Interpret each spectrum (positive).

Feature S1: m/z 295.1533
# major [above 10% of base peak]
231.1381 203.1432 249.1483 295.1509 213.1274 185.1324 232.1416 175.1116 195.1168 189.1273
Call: Best ion formula, uncertain: C16H23O5+. Another ion of the same compound would help confirm this. RT 3.0 min.
Assigned peaks: 295.1509 C16H23O5+ (precursor); 249.1483 C15H21O3+ (loss of CH2O2); 231.1381 C15H19O2+ (loss of CH2O2 + H2O); 213.1274 C15H17O+ (loss of CH6O4); 203.1432 C14H19O+ (loss of C2H4O4); 195.1168 C15H15+; 189.1273 C13H17O+; 185.1324 C14H17+; 175.1116 C12H15O+

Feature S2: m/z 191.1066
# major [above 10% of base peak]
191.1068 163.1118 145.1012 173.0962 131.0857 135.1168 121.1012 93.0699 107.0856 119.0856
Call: The ion is C12H15O2+. RT 3.0 min.
Assigned peaks: 191.1068 C12H15O2+ (precursor); 173.0962 C12H13O+ (loss of H2O); 163.1118 C11H15O+ (loss of CO); 145.1012 C11H13+ (loss of CH2O2); 135.1168 C10H15+ (loss of C2O2); 131.0857 C10H11+ (loss of C2H4O2); 121.1012 C9H13+ (loss of C3H2O2); 119.0856 C9H11+ (loss of C3H4O2); 107.0856 C8H11+ (loss of C4H4O2); 93.0699 C7H9+ (loss of C5H6O2)

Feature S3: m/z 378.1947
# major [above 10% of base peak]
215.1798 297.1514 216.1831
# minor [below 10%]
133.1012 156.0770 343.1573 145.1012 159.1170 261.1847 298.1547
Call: Not annotated. RT 3.1 min.

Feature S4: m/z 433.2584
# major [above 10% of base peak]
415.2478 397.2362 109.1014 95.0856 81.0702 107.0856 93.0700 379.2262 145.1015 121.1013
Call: The ion is best explained as C25H37O6+. RT 3.2 min.
Assigned peaks: 415.2478 C25H35O5+ (loss of H2O); 397.2362 C25H33O4+ (loss of 2 H2O); 379.2262 C25H31O3+ (loss of 3 H2O); 145.1015 C11H13+; 121.1013 C9H13+; 109.1014 C8H13+; 107.0856 C8H11+; 95.0856 C7H11+; 93.0700 C7H9+; 81.0702 C6H9+

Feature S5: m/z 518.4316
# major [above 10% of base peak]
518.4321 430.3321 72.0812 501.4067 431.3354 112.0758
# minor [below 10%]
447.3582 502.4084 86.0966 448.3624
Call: Ion C31H56N3O3+, likely [M+H]+ of C31H55N3O3; structure open. Likely class: Steroids and steroid derivatives. RT 3.2 min.
Assigned peaks: 518.4321 C31H56N3O3+ (precursor); 501.4067 C31H53N2O3+ (loss of NH3); 447.3582 C27H47N2O3+ (loss of C4H9N); 430.3321 C27H44NO3+ (loss of C4H12N2); 112.0758 C6H10NO+; 86.0966 C5H12N+; 72.0812 C4H10N+

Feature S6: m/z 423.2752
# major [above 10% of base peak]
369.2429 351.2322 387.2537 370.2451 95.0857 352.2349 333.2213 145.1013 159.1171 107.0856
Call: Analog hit: a known compound | CC(CCC(=O)O)C1CCC2C3C(=O)C(O)C4CC(O)CCC4(C)C3CCC12C | [M+H]+ | delta +15.9949 | +O. 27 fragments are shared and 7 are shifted. Ion C24H39O6+, neutral C24H38O6. Treat the relationship as a lead only. RT 3.2 min.
Assigned peaks: 387.2537 C24H35O4+ (loss of 2 H2O); 369.2429 C24H33O3+ (loss of 3 H2O); 351.2322 C24H31O2+ (loss of H8O4); 333.2213 C24H29O+ (loss of H10O5); 159.1171 C12H15+; 145.1013 C11H13+; 107.0856 C8H11+; 95.0857 C7H11+

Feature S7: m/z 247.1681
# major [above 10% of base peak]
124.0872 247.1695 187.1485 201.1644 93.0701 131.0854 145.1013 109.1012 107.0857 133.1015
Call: The ion is C16H23O2+. RT 3.2 min.
Assigned peaks: 247.1695 C16H23O2+ (precursor); 201.1644 C15H21+ (loss of CH2O2); 187.1485 C14H19+ (loss of C2H4O2); 145.1013 C11H13+; 133.1015 C10H13+; 131.0854 C10H11+; 109.1012 C8H13+; 107.0857 C8H11+; 93.0701 C7H9+

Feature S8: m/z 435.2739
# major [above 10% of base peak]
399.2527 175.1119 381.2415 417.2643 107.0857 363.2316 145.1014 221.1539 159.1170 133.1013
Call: The ion is C25H39O6+. RT 3.3 min.
Assigned peaks: 417.2643 C25H37O5+ (loss of H2O); 399.2527 C25H35O4+ (loss of 2 H2O); 381.2415 C25H33O3+ (loss of 3 H2O); 363.2316 C25H31O2+ (loss of H8O4); 221.1539 C14H21O2+; 175.1119 C12H15O+; 159.1170 C12H15+; 145.1014 C11H13+; 133.1013 C10H13+; 107.0857 C8H11+

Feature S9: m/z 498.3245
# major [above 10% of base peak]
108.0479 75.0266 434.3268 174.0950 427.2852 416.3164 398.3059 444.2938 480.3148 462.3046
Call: Ion C27H48NO5S+, likely [M+H]+ of C27H47NO5S; structure open. RT 3.3 min.
Ranked candidates for C27H47NO5S [M+H]+: CC(CCC(=O)NCCS(C)=O)C1CCC2C3C(O)CC4CC(O)CCC4(C)C3CC(O)C12C: 0.30; something else: 0.70
Assigned peaks: 480.3148 C27H46NO4S+ (loss of H2O); 462.3046 C27H44NO3S+ (loss of 2 H2O); 444.2938 C27H42NO2S+ (loss of 3 H2O); 434.3268 C26H44NO4+ (loss of CH4OS); 427.2852 C24H43O4S+ (loss of C3H5NO); 416.3164 C26H42NO3+ (loss of CH6O2S); 398.3059 C26H40NO2+; 174.0950 C8H16NOS+; 108.0479 C3H10NOS+; 75.0266 C3H7S+

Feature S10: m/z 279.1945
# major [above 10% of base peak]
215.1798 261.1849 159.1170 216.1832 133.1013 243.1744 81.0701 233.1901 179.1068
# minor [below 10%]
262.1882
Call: Level 3: related to the [M+H-H2O]+ ion of 12,15-dihydroxy-7-methyl-8-oxabicyclo[11.3.0]hexadeca-2,10-dien-9-one, CC1CCCC=CC2CC(O)CC2C(O)C=CC(=O)O1, with +CH4 (+16.0313 Da). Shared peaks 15, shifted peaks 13. Ion formula C17H27O3+. The link is tentative. RT 3.3 min.
Assigned peaks: 261.1849 C17H25O2+ (loss of H2O); 243.1744 C17H23O+ (loss of 2 H2O); 233.1901 C16H25O+ (loss of CH2O2); 215.1798 C16H23+ (loss of CH2O2 + H2O); 179.1068 C11H15O2+; 159.1170 C12H15+; 133.1013 C10H13+; 81.0701 C6H9+

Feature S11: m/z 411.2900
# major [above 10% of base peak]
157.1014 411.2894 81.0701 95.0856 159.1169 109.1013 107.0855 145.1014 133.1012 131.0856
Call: Level 3: related to the [M+H-H2O]+ ion of Iloprost, CC#CCC(C)C(O)C=CC1C(O)CC2CC(=CCCCC(=O)O)CC21, with +C5H8 (+68.0626 Da). (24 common, 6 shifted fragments) Ion formula C27H39O3+. The link is tentative. RT 3.4 min.
Assigned peaks: 411.2894 C27H39O3+ (precursor); 159.1169 C12H15+; 157.1014 C12H13+; 145.1014 C11H13+; 133.1012 C10H13+; 131.0856 C10H11+; 109.1013 C8H13+; 107.0855 C8H11+; 95.0856 C7H11+; 81.0701 C6H9+

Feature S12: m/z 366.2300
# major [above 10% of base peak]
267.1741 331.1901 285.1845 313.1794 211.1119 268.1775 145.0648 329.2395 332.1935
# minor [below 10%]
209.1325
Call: Ion C20H32NO5+, likely [M+NH4]+ of C20H28O5; structure open. Likely class: Prenol lipids. RT 3.5 min.
Assigned peaks: 331.1901 C20H27O4+ (loss of H2O + NH3); 313.1794 C20H25O3+ (loss of 2 H2O + NH3); 285.1845 C19H25O2+ (loss of CH7NO3); 267.1741 C19H23O+ (loss of CH9NO4); 145.0648 C10H9O+

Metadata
Sample origin: Rattus norvegicus
MS platform: Q Exactive
Sample metadata: material: feces
Title: ONR RatStudy
Tags: Sleep Deprivation
Accession: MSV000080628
